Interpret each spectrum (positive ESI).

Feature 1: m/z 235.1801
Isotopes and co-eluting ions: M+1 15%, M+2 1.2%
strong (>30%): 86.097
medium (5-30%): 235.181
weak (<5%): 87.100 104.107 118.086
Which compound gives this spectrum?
C14H23N2O+; most likely C14H22N2O as [M+H]+. No structure assigned. Estimated probability 0.97. Elutes at 8.1 min. CE 30.
Peak assignments: 235.181 precursor; 86.097 C5H12N+

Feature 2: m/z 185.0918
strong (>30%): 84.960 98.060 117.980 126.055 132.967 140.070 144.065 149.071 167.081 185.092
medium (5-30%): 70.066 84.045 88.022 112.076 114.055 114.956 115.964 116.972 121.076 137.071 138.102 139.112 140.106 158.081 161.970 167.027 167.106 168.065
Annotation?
Ion formula C8H13N2O3+; adduct and structure open. Estimated probability 0.98. Elutes at 8.2 min. CE 30.
Peak assignments: 185.092 precursor; 168.065 C8H10NO3+ (NH3 lost); 167.081 C8H11N2O2+ (H2O lost); 158.081 C7H12NO3+ (HCN lost); 149.071 C8H9N2O+ (2 H2O lost); 144.065 C6H10NO3+ (C2H3N lost); 140.070 C7H10NO2+ (CH3NO lost); 137.071 C7H9N2O+ (CH4O2 lost); 126.055 C6H8NO2+ (C2H5NO lost); 121.076 C7H9N2+ (CH2O2 + H2O lost); 114.055 C5H8NO2+ (C3H5NO lost); 112.076 C6H10NO+ (C2H3NO2 lost); 98.060 C5H8NO+ (C3H5NO2 lost); 84.045 C4H6NO+; 70.066 C4H8N+

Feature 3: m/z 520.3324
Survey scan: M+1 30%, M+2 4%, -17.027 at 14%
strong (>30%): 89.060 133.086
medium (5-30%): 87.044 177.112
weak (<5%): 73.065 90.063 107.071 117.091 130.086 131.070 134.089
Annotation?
Putatively undecaethylene glycol (C22H46O12, [M+NH4]+): OCCOCCOCCOCCOCCOCCOCCOCCOCCOCCOCCO. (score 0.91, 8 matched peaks). Elutes at 8.2 min. CE 30.
Peak assignments: 177.112 C8H17O4+; 133.086 C6H13O3+; 131.070 C6H11O3+; 89.060 C4H9O2+; 87.044 C4H7O2+; 73.065 C4H9O+

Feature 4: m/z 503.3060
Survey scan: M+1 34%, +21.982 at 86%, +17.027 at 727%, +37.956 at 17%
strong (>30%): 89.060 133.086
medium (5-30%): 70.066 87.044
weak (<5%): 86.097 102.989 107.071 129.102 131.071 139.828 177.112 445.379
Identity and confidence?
Putatively undecaethylene glycol (C22H46O12, [M+H]+): OCCOCCOCCOCCOCCOCCOCCOCCOCCOCCOCCO. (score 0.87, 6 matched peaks). Elutes at 8.2 min. CE 30.
Peak assignments: 177.112 C8H17O4+; 133.086 C6H13O3+; 131.071 C6H11O3+; 107.071 C4H11O3+; 89.060 C4H9O2+; 87.044 C4H7O2+

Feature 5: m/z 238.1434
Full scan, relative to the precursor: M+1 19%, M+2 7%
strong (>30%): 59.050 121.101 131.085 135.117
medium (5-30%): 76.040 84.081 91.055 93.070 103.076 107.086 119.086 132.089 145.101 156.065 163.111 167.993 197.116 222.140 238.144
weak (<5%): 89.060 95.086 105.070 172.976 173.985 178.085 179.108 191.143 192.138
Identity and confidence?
Ion formula C13H20NO3+; adduct and structure open. Estimated probability 0.95. Elutes at 8.2 min. CE 30.
Peak assignments: 238.144 precursor; 163.111 C11H15O+ (C2H5NO2 lost); 156.065 C7H10NO3+ (C6H10 lost); 145.101 C11H13+ (C2H7NO3 lost); 135.117 C10H15+; 131.085 C10H11+; 121.101 C9H13+; 119.086 C9H11+; 107.086 C8H11+; 103.076 C5H11O2+; 93.070 C7H9+; 91.055 C7H7+; 84.081 C5H10N+; 76.040 C2H6NO2+; 59.050 C3H7O+

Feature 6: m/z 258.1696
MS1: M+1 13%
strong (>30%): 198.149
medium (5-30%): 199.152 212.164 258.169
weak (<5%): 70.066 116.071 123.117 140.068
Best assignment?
Ion formula C13H24NO4+; adduct and structure open. Likely class: Carboxylic acids and derivatives. Estimated probability 0.99. Elutes at 8.2 min. CE 30.
Peak assignments: 258.169 precursor; 212.164 C12H22NO2+ (CH2O2 lost); 198.149 C11H20NO2+ (C2H4O2 lost); 70.066 C4H8N+

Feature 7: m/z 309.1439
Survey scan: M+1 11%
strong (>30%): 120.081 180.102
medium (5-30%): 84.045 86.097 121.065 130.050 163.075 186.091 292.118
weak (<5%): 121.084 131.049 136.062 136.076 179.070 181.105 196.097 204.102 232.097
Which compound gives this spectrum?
C15H21N2O5+; most likely C15H20N2O5 as [M+H]+. No structure assigned. Estimated probability 1.00. Elutes at 8.2 min. CE 30.
Possible structures for C15H20N2O5 [M+H]+ (probability): COC(=O)C(Cc1ccccc1)NC(=O)CCC(N)C(=O)O (in silico) (0.23); something else (0.77)
Peak assignments: 292.118 C15H18NO5+ (NH3 lost); 180.102 C10H14NO2+; 163.075 C10H11O2+; 130.050 C5H8NO3+; 121.065 C8H9O+; 120.081 C8H10N+; 86.097 C5H12N+; 84.045 C4H6NO+

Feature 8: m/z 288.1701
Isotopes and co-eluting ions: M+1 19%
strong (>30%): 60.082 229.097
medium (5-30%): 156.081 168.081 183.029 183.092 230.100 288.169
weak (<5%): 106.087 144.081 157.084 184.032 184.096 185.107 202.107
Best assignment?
Tentative composition C16H22N3O2+. Estimated probability 0.59. Elutes at 8.2 min. CE 30.
Possible structures for C16H22N3O2 [M]+ (probability): C[N+](C)(C)CC1NC(C(=O)O)Cc2c1[nH]c1ccccc21 (in silico) (0.20); something else (0.80)
Peak assignments: 288.169 precursor; 229.097 C13H13N2O2+ (C3H9N lost); 183.092 C12H11N2+; 168.081 C12H10N+; 156.081 C11H10N+; 60.082 C3H10N+

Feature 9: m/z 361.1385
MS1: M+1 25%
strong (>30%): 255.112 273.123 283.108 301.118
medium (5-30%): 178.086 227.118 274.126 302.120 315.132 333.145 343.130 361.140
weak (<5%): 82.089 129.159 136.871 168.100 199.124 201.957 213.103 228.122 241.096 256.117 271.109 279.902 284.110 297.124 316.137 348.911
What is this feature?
C18H21N2O6+; most likely C18H20N2O6 as [M+H]+. No structure assigned. Estimated probability 0.97. Elutes at 8.3 min. CE 30.
Possible structures for C18H20N2O6 [M+H]+ (probability): CC1=C(CCC(=O)O)C(=Cc2[nH]c(C=O)c(C)c2CCC(=O)O)NC1=O (in silico) (0.09); Cc1c(-c2[nH]c(C=O)c(CCC(=O)O)c2C)[nH]c(C=O)c1CCC(=O)O (in silico) (0.03); Cc1c(C=O)[nH]c(-c2[nH]c(C=O)c(C)c2CCC(=O)O)c1CCC(=O)O (in silico) (0.03); something else (0.85)
Peak assignments: 361.140 precursor; 343.130 C18H19N2O5+ (H2O lost); 333.145 C17H21N2O5+ (CO lost); 301.118 C16H17N2O4+ (C2H4O2 lost); 283.108 C16H15N2O3+ (C2H6O3 lost); 273.123 C15H17N2O3+ (C3H4O3 lost); 227.118 C14H15N2O+; 213.103 C13H13N2O+; 178.086 C10H12NO2+

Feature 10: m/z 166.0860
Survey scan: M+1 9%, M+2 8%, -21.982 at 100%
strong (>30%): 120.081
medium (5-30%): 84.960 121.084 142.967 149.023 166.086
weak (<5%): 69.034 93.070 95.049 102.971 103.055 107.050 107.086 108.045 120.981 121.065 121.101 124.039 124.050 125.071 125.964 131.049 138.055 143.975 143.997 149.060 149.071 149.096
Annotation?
Ion formula C9H12NO2+; adduct and structure open. May be an in-source fragment. Estimated probability 1.00. Elutes at 8.3 min. CE 30.
Peak assignments: 166.086 precursor; 120.081 C8H10N+ (CH2O2 lost); 107.086 C8H11+ (CHNO2 lost)

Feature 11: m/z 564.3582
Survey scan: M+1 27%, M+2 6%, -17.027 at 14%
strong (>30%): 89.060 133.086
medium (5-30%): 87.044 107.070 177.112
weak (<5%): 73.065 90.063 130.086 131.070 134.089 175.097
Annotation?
C24H50O13, [M+NH4]+: dodecaethylene glycol or an isomer (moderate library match). C(COCCOCCOCCOCCOCCOCCOCCOCCO)OCCOCCOCCO. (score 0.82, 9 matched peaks). Elutes at 8.3 min. CE 30.
Peak assignments: 177.112 C8H17O4+; 175.097 C8H15O4+; 133.086 C6H13O3+; 131.070 C6H11O3+; 89.060 C4H9O2+; 87.044 C4H7O2+; 73.065 C4H9O+

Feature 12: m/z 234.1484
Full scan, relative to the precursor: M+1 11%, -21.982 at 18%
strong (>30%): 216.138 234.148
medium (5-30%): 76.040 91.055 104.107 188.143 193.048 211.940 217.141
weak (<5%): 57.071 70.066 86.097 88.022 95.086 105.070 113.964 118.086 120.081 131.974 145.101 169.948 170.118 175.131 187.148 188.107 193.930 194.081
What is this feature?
Ion formula C14H20NO2+; adduct and structure open. Estimated probability 0.94. Elutes at 8.4 min. CE 30.
Peak assignments: 234.148 precursor; 216.138 C14H18NO+ (H2O lost); 188.143 C13H18N+ (CH2O2 lost); 188.107 C12H14NO+ (C2H6O lost); 118.086 C5H12NO2+; 105.070 C8H9+; 104.107 C5H14NO+; 91.055 C7H7+; 76.040 C2H6NO2+

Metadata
Source: Mus musculus
Mass spectrometer: Thermo Q Exactive Orbitrap
Study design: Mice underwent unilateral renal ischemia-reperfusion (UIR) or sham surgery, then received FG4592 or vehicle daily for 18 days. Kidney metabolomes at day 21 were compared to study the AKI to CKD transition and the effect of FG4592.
Material: kidney
Treatment: sham surgery
Strain: C57BL/6
Time: day 21 after surgery
Method: positive mode
Title: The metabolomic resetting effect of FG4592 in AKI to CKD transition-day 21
